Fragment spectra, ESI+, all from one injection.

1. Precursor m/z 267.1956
peaks = [(95.0855, 2079, "C7H11+"), (107.0855, 1539, "C8H11+"), (119.0855, 2402, "C9H11+"), (121.1012, 1443, "C9H13+"), (133.1012, 2822, "C10H13+"), (147.1169, 2817, "C11H15+"), (161.1326, 1559, "C12H17+"), (163.1482, 2520, "C12H19+"), (173.1326, 2080, "C13H17+"), (177.0733, 6128), (189.1638, 4839, "C14H21+"), (193.0683, 1521), (200.1560, 3721, "C15H20+•"), (203.1795, 2693, "C15H23+"), (205.1047, 3279), (207.1744, 3435, "C14H23O+"), (213.1638, 2443, "C16H21+"), (221.1901, 1401, "C15H25O+"), (231.1745, 6157, "C16H23O+"), (249.1306, 3818), (249.1850, 10000, "C16H25O2+"), (267.1955, 1442, "C16H27O3+ precursor")]
Result: C16H27O3+; most likely C16H26O3 as [M+H]+. No structure assigned. Retention 8.2 min.

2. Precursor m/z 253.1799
peaks = [(81.0701, 3445, "C6H9+"), (85.0649, 10000, "C5H9O+"), (93.0700, 2306, "C7H9+"), (95.0856, 4026, "C7H11+"), (105.0700, 3262, "C8H9+"), (107.0856, 7793, "C8H11+"), (109.0648, 2268, "C7H9O+"), (113.0597, 3621, "C6H9O2+"), (119.0856, 3823, "C9H11+"), (121.1012, 3386, "C9H13+"), (133.1012, 3274, "C10H13+"), (157.1014, 2673, "C12H13+"), (159.1170, 6123, "C12H15+"), (161.1326, 2233, "C12H17+"), (173.1325, 2448, "C13H17+"), (191.1432, 2783, "C13H19O+"), (197.0810, 5713), (199.1483, 5396, "C15H19+"), (207.1382, 8276, "C13H19O2+"), (209.1538, 4731, "C13H21O2+"), (217.1589, 5811, "C15H21O+"), (235.1694, 6079, "C15H23O2+")]
Result: The ion is C15H25O3+. Retention 8.3 min.

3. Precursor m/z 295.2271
peaks = [(79.0545, 1904, "C6H7+"), (81.0701, 3042, "C6H9+"), (93.0700, 3772, "C7H9+"), (95.0493, 3821, "C6H7O+"), (95.0856, 3838, "C7H11+"), (99.0442, 7925, "C5H7O2+"), (105.0700, 2764, "C8H9+"), (107.0857, 5825, "C8H11+"), (109.0649, 3352, "C7H9O+"), (109.1013, 2261, "C8H13+"), (111.0805, 2205, "C7H11O+"), (119.0856, 2673, "C9H11+"), (121.1012, 5254, "C9H13+"), (123.0807, 2969, "C8H11O+"), (131.0858, 2023, "C10H11+"), (133.1013, 2257, "C10H13+"), (137.0963, 1981, "C9H13O+"), (149.0964, 3479, "C10H13O+"), (151.1121, 2981, "C10H15O+"), (277.1803, 2236), (277.2167, 7837, "C18H29O2+"), (295.2270, 10000, "C18H31O3+ precursor")]
Result: The ion is C18H31O3+. Retention 8.2 min.

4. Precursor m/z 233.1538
peaks = [(105.0700, 4741, "C8H9+"), (131.0857, 1849, "C10H11+"), (133.1013, 1512, "C10H13+"), (135.0805, 1862, "C9H11O+"), (145.1014, 3406, "C11H13+"), (147.0806, 1719, "C10H11O+"), (157.1014, 4089, "C12H13+"), (159.0807, 2893, "C11H11O+"), (163.0754, 2161, "C10H11O2+"), (163.1116, 1869, "C11H15O+"), (173.0963, 7700, "C12H13O+"), (173.1325, 3010, "C13H17+"), (175.0755, 4185, "C11H11O2+"), (175.1120, 2971, "C12H15O+"), (187.1483, 1932, "C14H19+"), (191.1070, 1779, "C12H15O2+"), (191.1429, 2227, "C13H19O+"), (197.1329, 1836, "C15H17+"), (205.1221, 1919, "C13H17O2+"), (215.1068, 3467), (215.1430, 3979, "C15H19O+"), (233.1534, 10000, "C15H21O2+ precursor")]
Result: The ion is C15H21O2+. Likely class: Prenol lipids. Retention 8.3 min.

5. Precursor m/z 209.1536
peaks = [(81.0701, 4111, "C6H9+"), (85.0650, 2366, "C5H9O+"), (93.0701, 2681, "C7H9+"), (95.0856, 8413, "C7H11+"), (97.0649, 2739, "C6H9O+"), (105.0699, 3748, "C8H9+"), (107.0856, 9766, "C8H11+"), (109.0648, 2115, "C7H9O+"), (109.1012, 2177, "C8H13+"), (121.1013, 3516, "C9H13+"), (131.0857, 4568, "C10H11+"), (133.1013, 10000, "C10H13+"), (135.0805, 1949, "C9H11O+"), (145.1013, 2883, "C11H13+"), (147.1170, 2310, "C11H15+"), (149.0963, 3113, "C10H13O+"), (149.1328, 2715, "C11H17+"), (151.1118, 4814, "C10H15O+"), (163.1486, 2217, "C12H19+"), (173.1327, 8950, "C13H17+"), (191.1433, 5479, "C13H19O+"), (209.1534, 5815, "C13H21O2+ precursor")]
Result: The ion is C13H21O2+. Retention 8.3 min.

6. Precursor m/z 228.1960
peaks = [(81.0701, 3967, "C6H9+"), (83.0857, 3484, "C6H11+"), (93.0699, 1234, "C7H9+"), (95.0856, 10000, "C7H11+"), (97.0648, 874, "C6H9O+"), (97.1012, 2771, "C7H13+"), (105.0699, 712, "C8H9+"), (107.0856, 775, "C8H11+"), (109.1012, 6509, "C8H13+"), (111.0805, 1131, "C7H11O+"), (119.0856, 1715, "C9H11+"), (123.1168, 818, "C9H15+"), (133.1012, 2190, "C10H13+"), (135.1168, 675, "C10H15+"), (137.0961, 888), (147.1169, 1229, "C11H15+"), (149.1326, 779, "C11H17+"), (151.1482, 1119, "C11H19+"), (175.1482, 7251, "C13H19+"), (193.1587, 3203, "C13H21O+"), (211.1694, 1117, "C13H23O2+"), (228.1961, 1510, "C13H26NO2+ precursor")]
Result: The ion is C13H26NO2+. Likely class: Fatty Acyls. Retention 8.3 min.

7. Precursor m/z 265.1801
peaks = [(93.0700, 2603, "C7H9+"), (95.0855, 2639, "C7H11+"), (107.0858, 3618, "C8H11+"), (109.0648, 2520, "C7H9O+"), (109.1012, 2542, "C8H13+"), (119.0856, 2764, "C9H11+"), (121.1012, 6060, "C9H13+"), (131.0856, 3135, "C10H11+"), (133.1013, 4329, "C10H13+"), (145.1013, 3086, "C11H13+"), (147.1168, 3325, "C11H15+"), (151.0755, 4695, "C9H11O2+"), (173.1328, 5088, "C13H17+"), (175.1118, 2786, "C12H15O+"), (187.1485, 3062, "C14H19+"), (191.1430, 3774, "C13H19O+"), (205.1230, 2944, "C13H17O2+"), (205.1589, 10000, "C14H21O+"), (233.1537, 3394, "C15H21O2+"), (247.1335, 4031), (247.1696, 9678, "C16H23O2+"), (265.1801, 6660, "C16H25O3+ precursor")]
Result: The ion is C16H25O3+. Retention 8.3 min.

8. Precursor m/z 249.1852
peaks = [(95.0856, 1934, "C7H11+"), (97.1013, 1624, "C7H13+"), (107.0856, 1385, "C8H11+"), (115.1118, 10000, "C7H15O+"), (117.0911, 6245, "C6H13O2+"), (119.0856, 2905, "C9H11+"), (121.1012, 1375, "C9H13+"), (133.1013, 2585, "C10H13+"), (147.1169, 2347, "C11H15+"), (163.1482, 1552, "C12H19+"), (171.1170, 1309, "C13H15+"), (173.1326, 2649, "C13H17+"), (173.1537, 7529, "C10H21O2+"), (177.0734, 3333), (189.1639, 4507, "C14H21+"), (191.1431, 1361, "C13H19O+"), (200.1560, 2202, "C15H20+•"), (203.1796, 1653, "C15H23+"), (207.1745, 3262, "C14H23O+"), (213.1640, 1665, "C16H21+"), (231.1746, 7666, "C16H23O+"), (249.1849, 9609, "C16H25O2+ precursor")]
Result: The ion is C16H25O2+. Retention 8.3 min.

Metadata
Source given for the study: environmental samples
Acquired on: Q Exactive
Study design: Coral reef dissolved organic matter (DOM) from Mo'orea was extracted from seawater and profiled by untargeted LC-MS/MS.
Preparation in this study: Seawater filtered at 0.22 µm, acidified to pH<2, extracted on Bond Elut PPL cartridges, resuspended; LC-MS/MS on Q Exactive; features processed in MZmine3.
Material: seawater DOM (PPL extract)
Method: Q Exactive LC-MS/MS, PPL extract
Setting: coral reef, Mo'orea
Title: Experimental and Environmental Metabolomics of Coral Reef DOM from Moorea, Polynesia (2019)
